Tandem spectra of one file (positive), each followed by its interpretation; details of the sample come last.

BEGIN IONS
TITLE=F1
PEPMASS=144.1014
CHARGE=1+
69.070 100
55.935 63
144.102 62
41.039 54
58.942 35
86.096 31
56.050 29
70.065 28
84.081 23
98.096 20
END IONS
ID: Ion formula C7H14NO2+; adduct and structure open.
Annotated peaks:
144.102 = precursor
98.096 = C6H12N+
86.096 = C5H12N+
84.081 = C5H10N+
70.065 = C4H8N+
69.070 = C5H9+
56.050 = C3H6N+
41.039 = C3H5+

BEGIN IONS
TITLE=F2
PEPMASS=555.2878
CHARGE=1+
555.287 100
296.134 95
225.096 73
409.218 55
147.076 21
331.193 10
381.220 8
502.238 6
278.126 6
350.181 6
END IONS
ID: C23H39N8O8+; most likely C23H38N8O8 as [M+H]+. No structure assigned.
Annotated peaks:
555.287 = precursor
502.238 = C23H32N7O6+
147.076 = C5H11N2O3+
Possible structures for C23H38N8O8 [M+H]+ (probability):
CCC(C)C(NC(=O)C(C)NC(=O)C(Cc1cnc[nH]1)NC(=O)C(N)CO)C(=O)NC(CCC(N)=O)C(=O)O (in silico): 0.17
CC(C)CC(NC(=O)C(C)NC(=O)C(Cc1cnc[nH]1)NC(=O)C(N)CO)C(=O)NC(CCC(N)=O)C(=O)O (in silico): 0.03
other: 0.80

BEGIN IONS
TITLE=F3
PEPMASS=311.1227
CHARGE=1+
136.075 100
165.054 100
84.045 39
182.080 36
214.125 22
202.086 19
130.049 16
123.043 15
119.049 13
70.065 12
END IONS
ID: Formula C14H18N2O6, ion [M+H]+. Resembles Glutamyltyrosine (c1cc(O)ccc1CC(NC(=O)CCC(N)C(=O)O)C(=O)O) but not peak for peak; possibly an isomer.
Annotated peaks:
202.086 = C12H12NO2+
182.080 = C9H12NO3+
165.054 = C9H9O3+
136.075 = C8H10NO+
130.049 = C5H8NO3+
123.043 = C7H7O2+
119.049 = C8H7O+
84.045 = C4H6NO+

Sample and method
Source: Homo sapiens
Acquired on: 6545 Q-TOF LC/MS
Project: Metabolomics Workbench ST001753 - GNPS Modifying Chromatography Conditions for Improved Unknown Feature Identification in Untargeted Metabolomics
